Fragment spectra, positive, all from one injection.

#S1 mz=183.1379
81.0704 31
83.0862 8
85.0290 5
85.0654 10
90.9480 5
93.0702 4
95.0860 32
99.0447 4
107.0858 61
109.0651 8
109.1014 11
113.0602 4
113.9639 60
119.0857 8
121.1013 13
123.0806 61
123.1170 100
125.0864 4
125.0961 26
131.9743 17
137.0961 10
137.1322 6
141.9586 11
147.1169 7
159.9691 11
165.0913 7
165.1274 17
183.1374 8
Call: Ion formula C11H19O2+; adduct and structure open. Eluted at 8.3 min.
Fragment ions: 183.1374 = C11H19O2+ (precursor) | 165.1274 = C11H17O+ (H2O lost) | 147.1169 = C11H15+ (2 H2O lost) | 137.1322 = C10H17+ (CH2O2 lost) | 125.0961 = C8H13O+ (C3H6O lost) | 123.1170 = C9H15+ (C2H4O2 lost) | 119.0857 = C9H11+ (C2H8O2 lost) | 113.0602 = C6H9O2+ (C5H10 lost) | 109.1014 = C8H13+ (C3H6O2 lost) | 109.0651 = C7H9O+ (C4H10O lost) | 107.0858 = C8H11+ (C3H8O2 lost) | 95.0860 = C7H11+ (C4H8O2 lost) | 85.0654 = C5H9O+ (C6H10O lost) | 85.0290 = C4H5O2+ (C7H14 lost) | 83.0862 = C6H11+ | 81.0704 = C6H9+

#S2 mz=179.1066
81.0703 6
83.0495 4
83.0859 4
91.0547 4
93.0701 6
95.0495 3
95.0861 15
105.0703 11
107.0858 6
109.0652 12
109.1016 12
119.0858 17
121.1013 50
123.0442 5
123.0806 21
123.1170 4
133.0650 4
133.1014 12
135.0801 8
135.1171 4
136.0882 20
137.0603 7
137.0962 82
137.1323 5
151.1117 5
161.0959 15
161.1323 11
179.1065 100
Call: Ion formula C11H15O2+; adduct and structure open. Likely class: Organooxygen compounds. Eluted at 8.6 min.
Fragment ions: 179.1065 = C11H15O2+ (precursor) | 161.0959 = C11H13O+ (H2O lost) | 151.1117 = C10H15O+ (CO lost) | 137.0603 = C8H9O2+ (C3H6 lost) | 136.0882 = C9H12O+• | 135.1171 = C10H15+ (CO2 lost) | 133.0650 = C9H9O+ (C2H6O lost) | 123.1170 = C9H15+ (C2O2 lost) | 123.0442 = C7H7O2+ (C4H8 lost) | 119.0858 = C9H11+ (C2H4O2 lost) | 109.1016 = C8H13+ (C3H2O2 lost) | 109.0652 = C7H9O+ (C4H6O lost) | 107.0858 = C8H11+ (C3H4O2 lost) | 105.0703 = C8H9+ (C3H6O2 lost) | 95.0861 = C7H11+ (C4H4O2 lost) | 93.0701 = C7H9+ (C4H6O2 lost) | 91.0547 = C7H7+ (C4H8O2 lost) | 83.0859 = C6H11+ (C5H4O2 lost) | 83.0495 = C5H7O+ (C6H8O lost) | 81.0703 = C6H9+ (C5H6O2 lost)

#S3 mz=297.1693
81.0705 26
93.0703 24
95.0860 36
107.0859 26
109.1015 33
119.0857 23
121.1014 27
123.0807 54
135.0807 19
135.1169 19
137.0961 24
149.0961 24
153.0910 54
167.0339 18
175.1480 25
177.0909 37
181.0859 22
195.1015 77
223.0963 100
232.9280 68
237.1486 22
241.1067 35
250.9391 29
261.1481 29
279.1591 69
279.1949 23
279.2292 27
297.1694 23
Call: Ion formula C16H25O5+; adduct and structure open. Eluted at 8.6 min.
Fragment ions: 297.1694 = C16H25O5+ (precursor) | 279.1591 = C16H23O4+ (H2O lost) | 237.1486 = C14H21O3+ (C2H4O2 lost) | 223.0963 = C12H15O4+ (C4H10O lost) | 195.1015 = C11H15O3+ | 181.0859 = C10H13O3+ | 177.0909 = C11H13O2+ | 175.1480 = C13H19+ | 167.0339 = C8H7O4+ | 153.0910 = C9H13O2+ | 149.0961 = C10H13O+ | 135.1169 = C10H15+ | 119.0857 = C9H11+ | 109.1015 = C8H13+ | 107.0859 = C8H11+ | 95.0860 = C7H11+ | 93.0703 = C7H9+ | 81.0705 = C6H9+

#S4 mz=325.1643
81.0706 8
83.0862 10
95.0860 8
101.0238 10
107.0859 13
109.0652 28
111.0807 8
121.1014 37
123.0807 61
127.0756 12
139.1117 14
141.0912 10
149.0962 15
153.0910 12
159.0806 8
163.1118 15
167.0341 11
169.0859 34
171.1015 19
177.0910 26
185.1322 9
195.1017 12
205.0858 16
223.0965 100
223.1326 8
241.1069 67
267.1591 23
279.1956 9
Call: Ion formula C17H25O6+; adduct and structure open. Eluted at 8.8 min.
Fragment ions: 267.1591 = C15H23O4+ (C2H2O2 lost) | 241.1069 = C12H17O5+ (C5H8O lost) | 223.0965 = C12H15O4+ | 205.0858 = C12H13O3+ | 195.1017 = C11H15O3+ | 185.1322 = C14H17+ | 177.0910 = C11H13O2+ | 171.1015 = C9H15O3+ | 169.0859 = C9H13O3+ | 167.0341 = C8H7O4+ | 163.1118 = C11H15O+ | 159.0806 = C11H11O+ | 153.0910 = C9H13O2+ | 149.0962 = C10H13O+ | 141.0912 = C8H13O2+ | 139.1117 = C9H15O+ | 127.0756 = C7H11O2+ | 111.0807 = C7H11O+ | 109.0652 = C7H9O+ | 107.0859 = C8H11+ | 101.0238 = C4H5O3+ | 95.0860 = C7H11+ | 83.0862 = C6H11+ | 81.0706 = C6H9+

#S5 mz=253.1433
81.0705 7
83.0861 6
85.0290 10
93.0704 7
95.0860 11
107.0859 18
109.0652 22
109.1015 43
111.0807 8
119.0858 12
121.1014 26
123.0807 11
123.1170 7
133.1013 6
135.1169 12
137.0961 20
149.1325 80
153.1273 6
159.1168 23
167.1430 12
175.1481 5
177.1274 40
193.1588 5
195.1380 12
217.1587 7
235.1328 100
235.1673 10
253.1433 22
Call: Ion formula C14H21O4+; adduct and structure open. Eluted at 8.3 min.
Fragment ions: 253.1433 = C14H21O4+ (precursor) | 235.1328 = C14H19O3+ (H2O lost) | 195.1380 = C12H19O2+ (C2H2O2 lost) | 177.1274 = C12H17O+ (C2H4O3 lost) | 175.1481 = C13H19+ (CH2O4 lost) | 167.1430 = C11H19O+ (C3H2O3 lost) | 159.1168 = C12H15+ (C2H6O4 lost) | 153.1273 = C10H17O+ | 149.1325 = C11H17+ | 135.1169 = C10H15+ | 123.1170 = C9H15+ | 119.0858 = C9H11+ | 111.0807 = C7H11O+ | 109.1015 = C8H13+ | 109.0652 = C7H9O+ | 107.0859 = C8H11+ | 95.0860 = C7H11+ | 93.0704 = C7H9+ | 85.0290 = C4H5O2+ | 83.0861 = C6H11+ | 81.0705 = C6H9+

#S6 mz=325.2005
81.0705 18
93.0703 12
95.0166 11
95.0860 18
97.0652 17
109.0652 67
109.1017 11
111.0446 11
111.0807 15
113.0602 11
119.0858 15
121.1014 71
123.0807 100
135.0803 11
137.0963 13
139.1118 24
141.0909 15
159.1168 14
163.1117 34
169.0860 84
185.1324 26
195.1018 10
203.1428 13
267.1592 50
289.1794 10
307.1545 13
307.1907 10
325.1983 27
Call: Ion formula C18H29O5+; adduct and structure open. Eluted at 8.5 min.
Fragment ions: 325.1983 = C18H29O5+ (precursor) | 307.1907 = C18H27O4+ (H2O lost) | 267.1592 = C15H23O4+ (C3H6O lost) | 203.1428 = C14H19O+ | 195.1018 = C11H15O3+ | 169.0860 = C9H13O3+ | 163.1117 = C11H15O+ | 159.1168 = C12H15+ | 141.0909 = C8H13O2+ | 139.1118 = C9H15O+ | 119.0858 = C9H11+ | 113.0602 = C6H9O2+ | 111.0807 = C7H11O+ | 111.0446 = C6H7O2+ | 109.1017 = C8H13+ | 109.0652 = C7H9O+ | 97.0652 = C6H9O+ | 95.0860 = C7H11+ | 93.0703 = C7H9+ | 81.0705 = C6H9+

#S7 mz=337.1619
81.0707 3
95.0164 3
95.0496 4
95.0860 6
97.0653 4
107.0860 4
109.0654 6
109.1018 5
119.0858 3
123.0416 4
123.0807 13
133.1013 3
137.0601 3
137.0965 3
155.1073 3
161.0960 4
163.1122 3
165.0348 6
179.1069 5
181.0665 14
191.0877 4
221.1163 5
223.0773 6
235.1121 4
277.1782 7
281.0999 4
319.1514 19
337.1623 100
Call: Ion C16H26NaO6+, likely [M+Na]+ of C16H26O6; structure open. Eluted at 8.7 min.
Fragment ions: 337.1623 = C16H26NaO6+ (precursor) | 319.1514 = C16H24NaO5+ (H2O lost) | 281.0999 = C12H18NaO6+ (C4H8 lost) | 221.1163 = C11H18NaO3+ | 179.1069 = C11H15O2+ | 163.1122 = C11H15O+ | 161.0960 = C11H13O+ | 155.1073 = C9H15O2+ | 137.0601 = C8H9O2+ | 123.0416 = C5H8NaO2+ | 119.0858 = C9H11+ | 109.1018 = C8H13+ | 109.0654 = C7H9O+ | 107.0860 = C8H11+ | 97.0653 = C6H9O+ | 95.0860 = C7H11+ | 95.0496 = C6H7O+ | 81.0707 = C6H9+

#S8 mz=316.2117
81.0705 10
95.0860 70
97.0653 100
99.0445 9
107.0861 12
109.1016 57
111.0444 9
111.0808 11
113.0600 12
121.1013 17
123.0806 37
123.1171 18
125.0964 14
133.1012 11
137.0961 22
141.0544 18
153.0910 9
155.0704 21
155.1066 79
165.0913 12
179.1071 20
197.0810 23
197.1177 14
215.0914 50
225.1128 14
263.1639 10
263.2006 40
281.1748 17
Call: Ion C16H30NO5+, likely [M+NH4]+ of C16H26O5; structure open. Eluted at 8.4 min.
Fragment ions: 281.1748 = C16H25O4+ (H2O + NH3 lost) | 263.1639 = C16H23O3+ (2 H2O + NH3 lost) | 215.0914 = C10H15O5+ | 197.1177 = C11H17O3+ | 165.0913 = C10H13O2+ | 155.1066 = C9H15O2+ | 155.0704 = C8H11O3+ | 153.0910 = C9H13O2+ | 141.0544 = C7H9O3+ | 125.0964 = C8H13O+ | 123.1171 = C9H15+ | 113.0600 = C6H9O2+ | 111.0808 = C7H11O+ | 111.0444 = C6H7O2+ | 109.1016 = C8H13+ | 107.0861 = C8H11+ | 99.0445 = C5H7O2+ | 97.0653 = C6H9O+ | 95.0860 = C7H11+ | 81.0705 = C6H9+

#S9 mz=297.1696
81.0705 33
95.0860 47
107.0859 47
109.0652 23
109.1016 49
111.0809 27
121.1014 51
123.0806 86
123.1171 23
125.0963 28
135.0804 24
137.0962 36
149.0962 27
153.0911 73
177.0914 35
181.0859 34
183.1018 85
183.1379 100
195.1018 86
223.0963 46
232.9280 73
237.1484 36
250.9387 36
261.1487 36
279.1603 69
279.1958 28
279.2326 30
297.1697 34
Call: Ion formula C16H25O5+; adduct and structure open. Eluted at 8.7 min.
Fragment ions: 297.1697 = C16H25O5+ (precursor) | 279.1603 = C16H23O4+ (H2O lost) | 261.1487 = C16H21O3+ (2 H2O lost) | 237.1484 = C14H21O3+ (C2H4O2 lost) | 223.0963 = C12H15O4+ (C4H10O lost) | 195.1018 = C11H15O3+ | 183.1379 = C11H19O2+ | 183.1018 = C10H15O3+ | 181.0859 = C10H13O3+ | 177.0914 = C11H13O2+ | 153.0911 = C9H13O2+ | 149.0962 = C10H13O+ | 125.0963 = C8H13O+ | 123.1171 = C9H15+ | 111.0809 = C7H11O+ | 109.1016 = C8H13+ | 109.0652 = C7H9O+ | 107.0859 = C8H11+ | 95.0860 = C7H11+ | 81.0705 = C6H9+

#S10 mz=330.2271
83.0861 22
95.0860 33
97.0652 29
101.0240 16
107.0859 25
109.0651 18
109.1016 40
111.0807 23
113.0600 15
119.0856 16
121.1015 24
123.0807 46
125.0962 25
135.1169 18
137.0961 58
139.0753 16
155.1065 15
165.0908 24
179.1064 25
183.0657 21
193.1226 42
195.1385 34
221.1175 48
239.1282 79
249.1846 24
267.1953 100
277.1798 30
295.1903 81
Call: Ion C17H32NO5+, likely [M+NH4]+ of C17H28O5; structure open. Eluted at 8.7 min.
Fragment ions: 295.1903 = C17H27O4+ (H2O + NH3 lost) | 277.1798 = C17H25O3+ (2 H2O + NH3 lost) | 267.1953 = C16H27O3+ (CH5NO2 lost) | 249.1846 = C16H25O2+ (CH7NO3 lost) | 195.1385 = C12H19O2+ | 179.1064 = C11H15O2+ | 165.0908 = C10H13O2+ | 155.1065 = C9H15O2+ | 139.0753 = C8H11O2+ | 135.1169 = C10H15+ | 125.0962 = C8H13O+ | 119.0856 = C9H11+ | 113.0600 = C6H9O2+ | 111.0807 = C7H11O+ | 109.1016 = C8H13+ | 109.0651 = C7H9O+ | 107.0859 = C8H11+ | 101.0240 = C4H5O3+ | 97.0652 = C6H9O+ | 95.0860 = C7H11+ | 83.0861 = C6H11+

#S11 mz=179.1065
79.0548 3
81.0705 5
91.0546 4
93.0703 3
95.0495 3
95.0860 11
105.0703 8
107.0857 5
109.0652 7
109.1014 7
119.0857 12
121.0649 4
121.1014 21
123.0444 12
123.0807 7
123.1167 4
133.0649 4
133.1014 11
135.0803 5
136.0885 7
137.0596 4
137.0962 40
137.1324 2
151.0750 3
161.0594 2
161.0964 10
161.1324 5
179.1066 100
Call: Ion formula C11H15O2+; adduct and structure open. Likely class: Organooxygen compounds. Eluted at 8.5 min.
Fragment ions: 179.1066 = C11H15O2+ (precursor) | 161.0964 = C11H13O+ (H2O lost) | 151.0750 = C9H11O2+ (C2H4 lost) | 137.0596 = C8H9O2+ (C3H6 lost) | 136.0885 = C9H12O+• | 133.0649 = C9H9O+ (C2H6O lost) | 123.1167 = C9H15+ (C2O2 lost) | 123.0444 = C7H7O2+ (C4H8 lost) | 121.0649 = C8H9O+ (C3H6O lost) | 119.0857 = C9H11+ (C2H4O2 lost) | 109.1014 = C8H13+ (C3H2O2 lost) | 109.0652 = C7H9O+ (C4H6O lost) | 107.0857 = C8H11+ (C3H4O2 lost) | 105.0703 = C8H9+ (C3H6O2 lost) | 95.0860 = C7H11+ (C4H4O2 lost) | 95.0495 = C6H7O+ (C5H8O lost) | 93.0703 = C7H9+ (C4H6O2 lost) | 91.0546 = C7H7+ (C4H8O2 lost) | 81.0705 = C6H9+ (C5H6O2 lost) | 79.0548 = C6H7+

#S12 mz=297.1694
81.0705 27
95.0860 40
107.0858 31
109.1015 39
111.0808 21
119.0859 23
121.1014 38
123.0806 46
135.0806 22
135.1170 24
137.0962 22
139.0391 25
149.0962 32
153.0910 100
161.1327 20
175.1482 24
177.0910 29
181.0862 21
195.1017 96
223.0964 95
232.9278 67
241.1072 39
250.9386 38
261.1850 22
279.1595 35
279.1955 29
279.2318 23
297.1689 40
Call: Ion formula C16H25O5+; adduct and structure open. Eluted at 8.5 min.
Fragment ions: 297.1689 = C16H25O5+ (precursor) | 279.1595 = C16H23O4+ (H2O lost) | 241.1072 = C12H17O5+ (C4H8 lost) | 223.0964 = C12H15O4+ (C4H10O lost) | 195.1017 = C11H15O3+ | 181.0862 = C10H13O3+ | 177.0910 = C11H13O2+ | 175.1482 = C13H19+ | 161.1327 = C12H17+ | 153.0910 = C9H13O2+ | 149.0962 = C10H13O+ | 139.0391 = C7H7O3+ | 135.1170 = C10H15+ | 119.0859 = C9H11+ | 111.0808 = C7H11O+ | 109.1015 = C8H13+ | 107.0858 = C8H11+ | 95.0860 = C7H11+ | 81.0705 = C6H9+

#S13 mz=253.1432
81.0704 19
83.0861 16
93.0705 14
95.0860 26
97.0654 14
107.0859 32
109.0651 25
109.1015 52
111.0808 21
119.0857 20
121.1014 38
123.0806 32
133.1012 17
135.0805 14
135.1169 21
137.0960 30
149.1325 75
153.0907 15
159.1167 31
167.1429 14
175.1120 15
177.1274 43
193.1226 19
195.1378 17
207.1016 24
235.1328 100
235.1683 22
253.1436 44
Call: Ion formula C14H21O4+; adduct and structure open. Eluted at 8.4 min.
Fragment ions: 253.1436 = C14H21O4+ (precursor) | 235.1328 = C14H19O3+ (H2O lost) | 207.1016 = C12H15O3+ (C2H6O lost) | 195.1378 = C12H19O2+ (C2H2O2 lost) | 193.1226 = C12H17O2+ (C2H4O2 lost) | 177.1274 = C12H17O+ (C2H4O3 lost) | 175.1120 = C12H15O+ (C2H6O3 lost) | 167.1429 = C11H19O+ (C3H2O3 lost) | 159.1167 = C12H15+ (C2H6O4 lost) | 153.0907 = C9H13O2+ | 149.1325 = C11H17+ | 135.1169 = C10H15+ | 119.0857 = C9H11+ | 111.0808 = C7H11O+ | 109.1015 = C8H13+ | 109.0651 = C7H9O+ | 107.0859 = C8H11+ | 97.0654 = C6H9O+ | 95.0860 = C7H11+ | 93.0705 = C7H9+ | 83.0861 = C6H11+ | 81.0704 = C6H9+

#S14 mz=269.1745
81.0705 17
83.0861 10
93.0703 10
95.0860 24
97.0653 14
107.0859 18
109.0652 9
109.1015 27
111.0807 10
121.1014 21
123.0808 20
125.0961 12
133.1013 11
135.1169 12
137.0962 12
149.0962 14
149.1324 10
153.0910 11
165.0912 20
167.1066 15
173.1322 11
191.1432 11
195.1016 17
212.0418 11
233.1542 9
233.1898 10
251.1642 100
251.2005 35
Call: Ion formula C15H25O4+; adduct and structure open. Eluted at 8.7 min.
Fragment ions: 251.1642 = C15H23O3+ (H2O lost) | 233.1542 = C15H21O2+ (2 H2O lost) | 195.1016 = C11H15O3+ (C4H10O lost) | 191.1432 = C13H19O+ (C2H6O3 lost) | 173.1322 = C13H17+ (C2H8O4 lost) | 167.1066 = C10H15O2+ | 165.0912 = C10H13O2+ | 153.0910 = C9H13O2+ | 149.1324 = C11H17+ | 149.0962 = C10H13O+ | 135.1169 = C10H15+ | 125.0961 = C8H13O+ | 111.0807 = C7H11O+ | 109.1015 = C8H13+ | 109.0652 = C7H9O+ | 107.0859 = C8H11+ | 97.0653 = C6H9O+ | 95.0860 = C7H11+ | 93.0703 = C7H9+ | 83.0861 = C6H11+ | 81.0705 = C6H9+

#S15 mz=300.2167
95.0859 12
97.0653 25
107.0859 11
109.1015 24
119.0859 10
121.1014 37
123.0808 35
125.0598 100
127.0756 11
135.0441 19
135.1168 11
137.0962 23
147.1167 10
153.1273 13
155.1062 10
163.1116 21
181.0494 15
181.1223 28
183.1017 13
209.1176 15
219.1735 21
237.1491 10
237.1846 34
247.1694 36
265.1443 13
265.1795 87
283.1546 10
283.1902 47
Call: Ion C16H30NO4+, likely [M+NH4]+ of C16H26O4; structure open. Eluted at 8.6 min.
Fragment ions: 283.1902 = C16H27O4+ (NH3 lost) | 247.1694 = C16H23O2+ (2 H2O + NH3 lost) | 237.1491 = C14H21O3+ (C2H9NO lost) | 183.1017 = C10H15O3+ | 181.1223 = C11H17O2+ | 163.1116 = C11H15O+ | 155.1062 = C9H15O2+ | 153.1273 = C10H17O+ | 147.1167 = C11H15+ | 135.1168 = C10H15+ | 135.0441 = C8H7O2+ | 127.0756 = C7H11O2+ | 125.0598 = C7H9O2+ | 119.0859 = C9H11+ | 109.1015 = C8H13+ | 107.0859 = C8H11+ | 97.0653 = C6H9O+ | 95.0859 = C7H11+

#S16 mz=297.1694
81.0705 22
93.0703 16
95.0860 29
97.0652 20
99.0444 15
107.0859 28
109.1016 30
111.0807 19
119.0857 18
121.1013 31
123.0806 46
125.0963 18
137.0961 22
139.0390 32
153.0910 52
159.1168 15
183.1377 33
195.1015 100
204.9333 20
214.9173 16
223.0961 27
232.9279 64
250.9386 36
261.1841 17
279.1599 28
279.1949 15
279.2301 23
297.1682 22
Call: Ion formula C16H25O5+; adduct and structure open. Eluted at 8.4 min.
Fragment ions: 297.1682 = C16H25O5+ (precursor) | 279.1599 = C16H23O4+ (H2O lost) | 195.1015 = C11H15O3+ | 183.1377 = C11H19O2+ | 159.1168 = C12H15+ | 153.0910 = C9H13O2+ | 139.0390 = C7H7O3+ | 125.0963 = C8H13O+ | 119.0857 = C9H11+ | 111.0807 = C7H11O+ | 109.1016 = C8H13+ | 107.0859 = C8H11+ | 99.0444 = C5H7O2+ | 97.0652 = C6H9O+ | 95.0860 = C7H11+ | 93.0703 = C7H9+ | 81.0705 = C6H9+

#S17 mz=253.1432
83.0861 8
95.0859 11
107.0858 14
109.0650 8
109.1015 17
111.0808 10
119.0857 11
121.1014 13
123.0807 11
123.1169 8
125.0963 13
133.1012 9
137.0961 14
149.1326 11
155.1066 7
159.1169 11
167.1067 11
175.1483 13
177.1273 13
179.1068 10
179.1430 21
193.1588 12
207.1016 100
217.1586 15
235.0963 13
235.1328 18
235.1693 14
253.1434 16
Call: Ion formula C14H21O4+; adduct and structure open. Eluted at 8.7 min.
Fragment ions: 253.1434 = C14H21O4+ (precursor) | 235.1328 = C14H19O3+ (H2O lost) | 207.1016 = C12H15O3+ (C2H6O lost) | 179.1430 = C12H19O+ (C2H2O3 lost) | 179.1068 = C11H15O2+ (C3H6O2 lost) | 177.1273 = C12H17O+ (C2H4O3 lost) | 175.1483 = C13H19+ (CH2O4 lost) | 167.1067 = C10H15O2+ (C4H6O2 lost) | 159.1169 = C12H15+ (C2H6O4 lost) | 155.1066 = C9H15O2+ (C5H6O2 lost) | 149.1326 = C11H17+ | 125.0963 = C8H13O+ | 123.1169 = C9H15+ | 119.0857 = C9H11+ | 111.0808 = C7H11O+ | 109.1015 = C8H13+ | 109.0650 = C7H9O+ | 107.0858 = C8H11+ | 95.0859 = C7H11+ | 83.0861 = C6H11+

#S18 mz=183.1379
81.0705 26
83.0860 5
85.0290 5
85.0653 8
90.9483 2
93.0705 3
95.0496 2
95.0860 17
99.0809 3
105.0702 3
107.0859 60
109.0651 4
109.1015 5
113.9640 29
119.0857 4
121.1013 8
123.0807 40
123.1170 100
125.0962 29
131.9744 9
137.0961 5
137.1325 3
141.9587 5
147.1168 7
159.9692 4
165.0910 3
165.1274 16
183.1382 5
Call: Ion formula C11H19O2+; adduct and structure open. Eluted at 8.6 min.
Fragment ions: 183.1382 = C11H19O2+ (precursor) | 165.1274 = C11H17O+ (H2O lost) | 147.1168 = C11H15+ (2 H2O lost) | 125.0962 = C8H13O+ (C3H6O lost) | 123.1170 = C9H15+ (C2H4O2 lost) | 119.0857 = C9H11+ (C2H8O2 lost) | 109.1015 = C8H13+ (C3H6O2 lost) | 107.0859 = C8H11+ (C3H8O2 lost) | 95.0860 = C7H11+ (C4H8O2 lost) | 85.0653 = C5H9O+ (C6H10O lost) | 85.0290 = C4H5O2+ (C7H14 lost) | 83.0860 = C6H11+ | 81.0705 = C6H9+

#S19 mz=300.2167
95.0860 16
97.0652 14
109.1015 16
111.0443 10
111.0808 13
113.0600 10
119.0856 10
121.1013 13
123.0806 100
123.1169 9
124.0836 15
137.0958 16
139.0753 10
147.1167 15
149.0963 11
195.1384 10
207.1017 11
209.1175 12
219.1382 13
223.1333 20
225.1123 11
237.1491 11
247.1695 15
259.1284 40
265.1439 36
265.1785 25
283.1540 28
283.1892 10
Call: Ion C16H30NO4+, likely [M+NH4]+ of C16H26O4; structure open. Eluted at 8.4 min.
Fragment ions: 247.1695 = C16H23O2+ (2 H2O + NH3 lost) | 237.1491 = C14H21O3+ (C2H9NO lost) | 223.1333 = C13H19O3+ (C3H11NO lost) | 219.1382 = C14H19O2+ (C2H11NO2 lost) | 195.1384 = C12H19O2+ | 149.0963 = C10H13O+ | 147.1167 = C11H15+ | 139.0753 = C8H11O2+ | 123.1169 = C9H15+ | 119.0856 = C9H11+ | 113.0600 = C6H9O2+ | 111.0808 = C7H11O+ | 111.0443 = C6H7O2+ | 109.1015 = C8H13+ | 97.0652 = C6H9O+ | 95.0860 = C7H11+

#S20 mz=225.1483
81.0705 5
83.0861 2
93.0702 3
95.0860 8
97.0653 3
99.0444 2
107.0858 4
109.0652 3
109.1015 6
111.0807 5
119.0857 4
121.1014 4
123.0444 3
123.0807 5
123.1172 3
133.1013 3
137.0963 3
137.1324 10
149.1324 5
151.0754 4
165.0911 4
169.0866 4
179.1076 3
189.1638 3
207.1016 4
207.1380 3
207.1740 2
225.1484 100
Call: Ion formula C13H21O3+; adduct and structure open. Eluted at 8.7 min.
Fragment ions: 225.1484 = C13H21O3+ (precursor) | 207.1380 = C13H19O2+ (H2O lost) | 179.1076 = C11H15O2+ (C2H6O lost) | 169.0866 = C9H13O3+ (C4H8 lost) | 165.0911 = C10H13O2+ (C3H8O lost) | 151.0754 = C9H11O2+ (C4H10O lost) | 149.1324 = C11H17+ (C2H4O3 lost) | 137.1324 = C10H17+ (C3H4O3 lost) | 123.1172 = C9H15+ | 123.0444 = C7H7O2+ | 119.0857 = C9H11+ | 111.0807 = C7H11O+ | 109.1015 = C8H13+ | 109.0652 = C7H9O+ | 107.0858 = C8H11+ | 99.0444 = C5H7O2+ | 97.0653 = C6H9O+ | 95.0860 = C7H11+ | 93.0702 = C7H9+ | 83.0861 = C6H11+ | 81.0705 = C6H9+

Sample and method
Instrument: Q Exactive
Study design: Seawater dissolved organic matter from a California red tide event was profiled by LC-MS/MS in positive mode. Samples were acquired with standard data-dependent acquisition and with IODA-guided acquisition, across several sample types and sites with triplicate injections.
Run details: run type: blank; method: IODA acquisition, positive mode
Title: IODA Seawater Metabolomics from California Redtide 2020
